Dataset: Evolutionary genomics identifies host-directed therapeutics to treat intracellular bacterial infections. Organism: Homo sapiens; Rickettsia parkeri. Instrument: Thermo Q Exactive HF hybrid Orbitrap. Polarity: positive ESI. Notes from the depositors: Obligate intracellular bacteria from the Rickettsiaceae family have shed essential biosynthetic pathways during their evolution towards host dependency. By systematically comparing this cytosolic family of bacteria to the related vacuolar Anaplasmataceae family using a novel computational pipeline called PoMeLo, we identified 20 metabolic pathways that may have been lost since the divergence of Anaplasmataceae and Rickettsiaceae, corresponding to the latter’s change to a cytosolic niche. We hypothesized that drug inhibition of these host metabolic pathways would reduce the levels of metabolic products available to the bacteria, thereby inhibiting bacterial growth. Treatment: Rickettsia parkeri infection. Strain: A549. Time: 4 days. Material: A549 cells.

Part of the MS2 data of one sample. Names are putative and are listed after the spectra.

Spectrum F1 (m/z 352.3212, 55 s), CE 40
<p m="51.922" h="13"/>
<p m="55.055" h="15"/> "C4H7+"
<p m="57.071" h="29"/> "C4H9+"
<p m="67.055" h="56"/> "C5H7+"
<p m="69.071" h="43"/> "C5H9+"
<p m="73.993" h="12"/>
<p m="79.056" h="21"/> "C6H7+"
<p m="81.071" h="72"/> "C6H9+"
<p m="83.086" h="28"/> "C6H11+"
<p m="93.071" h="26"/> "C7H9+"
<p m="95.086" h="56"/> "C7H11+"
<p m="109.102" h="33"/> "C8H13+"
<p m="169.878" h="12"/>
<p m="243.076" h="13"/>
<p m="301.778" h="21"/>
<p m="317.286" h="25"/> "C22H37O+ loss of H2O + NH3"
<p m="335.296" h="100"/> "C22H39O2+ loss of NH3"
<p m="352.323" h="19"/> "C22H42NO2+ precursor"
Spectrum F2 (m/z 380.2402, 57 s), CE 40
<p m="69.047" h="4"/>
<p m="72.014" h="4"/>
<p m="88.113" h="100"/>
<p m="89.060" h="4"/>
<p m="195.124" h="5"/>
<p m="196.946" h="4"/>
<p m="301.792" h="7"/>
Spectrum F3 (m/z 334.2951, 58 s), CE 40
<p m="60.045" h="100"/> "C2H6NO+"
<p m="67.055" h="24"/> "C5H7+"
<p m="69.071" h="9"/> "C5H9+"
<p m="81.071" h="26"/> "C6H9+"
<p m="90.056" h="11"/> "C3H8NO2+"
<p m="95.087" h="21"/> "C7H11+"
<p m="109.102" h="12"/> "C8H13+"
<p m="129.048" h="8"/>
<p m="204.000" h="8"/>
<p m="298.275" h="10"/> "C18H36NO2+ loss of 2 H2O"
<p m="301.803" h="9"/>
<p m="316.287" h="27"/> "C18H38NO3+ loss of H2O"
<p m="317.286" h="10"/>
<p m="327.845" h="9"/>
<p m="334.296" h="91"/> "C18H40NO4+ precursor"
Spectrum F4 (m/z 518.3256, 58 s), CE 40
<p m="60.082" h="5"/> "C3H10N+"
<p m="86.097" h="33"/> "C5H12N+"
<p m="104.108" h="3"/>
<p m="125.000" h="22"/> "C2H6O4P+"
<p m="184.074" h="100"/> "C5H15NO4P+"
<p m="235.064" h="3"/>
<p m="301.795" h="6"/>
Spectrum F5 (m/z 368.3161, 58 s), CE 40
<p m="55.055" h="37"/> "C4H7+"
<p m="57.071" h="59"/> "C4H9+"
<p m="67.055" h="83"/> "C5H7+"
<p m="79.055" h="50"/> "C6H7+"
<p m="81.071" h="57"/> "C6H9+"
<p m="93.071" h="81"/> "C7H9+"
<p m="95.086" h="41"/> "C7H11+"
<p m="101.061" h="39"/> "C5H9O2+"
<p m="113.061" h="100"/> "C6H9O2+"
<p m="121.102" h="53"/> "C9H13+"
<p m="184.148" h="41"/>
<p m="275.954" h="39"/>
<p m="301.777" h="90"/>
<p m="301.817" h="71"/>
<p m="333.278" h="47"/>
<p m="350.309" h="50"/>
<p m="351.289" h="52"/>
Spectrum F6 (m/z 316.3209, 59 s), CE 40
<p m="57.071" h="23"/> "C4H9+"
<p m="60.045" h="16"/>
<p m="69.071" h="4"/> "C5H9+"
<p m="70.066" h="10"/>
<p m="71.086" h="9"/> "C5H11+"
<p m="81.071" h="4"/> "C6H9+"
<p m="85.102" h="4"/> "C6H13+"
<p m="88.076" h="18"/>
<p m="106.087" h="26"/>
<p m="125.845" h="3"/>
<p m="301.793" h="12"/>
<p m="316.322" h="100"/> "C19H42NO2+ precursor"
Spectrum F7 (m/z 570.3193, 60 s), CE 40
<p m="60.082" h="7"/> "C3H10N+"
<p m="86.097" h="24"/> "C5H12N+"
<p m="89.061" h="4"/>
<p m="125.000" h="20"/> "C2H6O4P+"
<p m="133.087" h="3"/>
<p m="184.074" h="100"/> "C5H15NO4P+"
<p m="301.803" h="5"/>
<p m="371.230" h="3"/>
Spectrum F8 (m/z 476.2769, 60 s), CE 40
<p m="67.055" h="28"/> "C5H7+"
<p m="79.055" h="23"/> "C6H7+"
<p m="81.071" h="20"/> "C6H9+"
<p m="86.098" h="14"/>
<p m="89.061" h="11"/> "C4H9O2+"
<p m="91.055" h="11"/> "C7H7+"
<p m="93.071" h="33"/> "C7H9+"
<p m="97.065" h="12"/> "C6H9O+"
<p m="121.102" h="15"/> "C9H13+"
<p m="133.086" h="11"/> "C6H13O3+"
<p m="301.800" h="20"/>
<p m="335.259" h="100"/>
<p m="362.840" h="12"/>
Spectrum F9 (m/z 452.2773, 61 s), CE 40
<p m="55.055" h="7"/> "C4H7+"
<p m="57.035" h="7"/> "C3H5O+"
<p m="57.071" h="7"/> "C4H9+"
<p m="67.055" h="5"/> "C5H7+"
<p m="69.071" h="19"/> "C5H9+"
<p m="75.923" h="5"/>
<p m="81.071" h="12"/> "C6H9+"
<p m="83.086" h="8"/> "C6H11+"
<p m="89.061" h="12"/> "C4H9O2+"
<p m="93.071" h="6"/> "C7H9+"
<p m="95.086" h="14"/> "C7H11+"
<p m="97.102" h="7"/> "C7H13+"
<p m="121.102" h="7"/> "C9H13+"
<p m="133.087" h="5"/> "C6H13O3+"
<p m="135.118" h="8"/> "C10H15+"
<p m="239.149" h="11"/>
<p m="301.803" h="14"/>
<p m="311.258" h="100"/>
Spectrum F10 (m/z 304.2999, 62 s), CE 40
<p m="58.066" h="31"/> "C3H8N+"
<p m="91.055" h="93"/> "C7H7+"
<p m="113.060" h="14"/>
<p m="212.238" h="22"/> "C14H30N+ loss of C7H8"
<p m="304.300" h="100"/> "C21H38N+ precursor"
Spectrum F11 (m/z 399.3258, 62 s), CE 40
<p m="81.071" h="100"/> "C6H9+"
<p m="95.087" h="34"/> "C7H11+"
<p m="105.071" h="32"/> "C8H9+"
<p m="119.086" h="40"/> "C9H11+"
<p m="124.076" h="26"/>
<p m="133.102" h="28"/> "C10H13+"
<p m="143.069" h="28"/>
<p m="148.820" h="25"/>
<p m="161.133" h="41"/> "C12H17+"
<p m="199.149" h="32"/> "C15H19+"
<p m="205.239" h="24"/>
<p m="301.784" h="32"/>
<p m="381.315" h="51"/>
<p m="399.328" h="48"/> "C27H43O2+ precursor"
Spectrum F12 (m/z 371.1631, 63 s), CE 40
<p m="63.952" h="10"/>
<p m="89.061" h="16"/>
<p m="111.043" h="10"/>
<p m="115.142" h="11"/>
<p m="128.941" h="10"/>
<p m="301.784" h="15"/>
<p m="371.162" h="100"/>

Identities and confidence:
F1 (352.3212): Ion formula C22H42NO2+; adduct and structure open.
F2 (380.2402): No confident match or formula.
F3 (334.2951): Likely formula C18H39NO4 ([M+H]+, ion C18H40NO4+).
F4 (518.3256): lysophosphatidylcholine; LPC 18:3; C26H48NO7P; [M+H]+.
F5 (368.3161): Ion formula C22H42NO3+; adduct and structure open.
F6 (316.3209): Ion formula C19H42NO2+; adduct and structure open.
F7 (570.3193): Ion formula C29H49NO8P+; adduct and structure open.
F8 (476.2769): lysophosphatidylethanolamine; LPE 18:3; C23H42NO7P; [M+H]+.
F9 (452.2773): LPE 16:1, C21H42NO7P, [M+H]+; lysophosphatidylethanolamine by its class-specific fragments.
F10 (304.2999): Benzododecinium, CCCCCCCCCCCC[N+](C)(C)Cc1ccccc1 or a close isomer (C21H38N, [M]+).
Structure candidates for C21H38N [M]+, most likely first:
- Benzododecinium, CCCCCCCCCCCC[N+](C)(C)Cc1ccccc1 0.97
- none of these 0.03
F11 (399.3258): Ion formula C27H43O2+; adduct and structure open.
Structure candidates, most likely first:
- Calcitriol, C=C1C(=CC=C2CCCC3(C)C2CCC3C(C)CCCC(C)(C)O)CC(O)CC1O as [M+H-H2O]+ 0.30
- CC1=C(CCC(C)C)OCC23CCC4C(CC=C5CC(O)CCC54C)C2CCC13 as [M+H]+ 0.08
- Tacalcitol, C=C1C(=CC=C2CCCC3(C)C2CCC3C(C)CCC(O)C(C)C)CC(O)CC1O as [M+H-H2O]+ 0.04
- 9,10-seco-5,7,10(19),24-cholestatetraene-1,3-diol, C=C1C(=CC=C2CCCC3(C)C2CCC3C(C)CCC=C(C)C)CC(O)CC1O as [M+H]+ 0.04
- none of these 0.54
F12 (371.1631): Unknown.
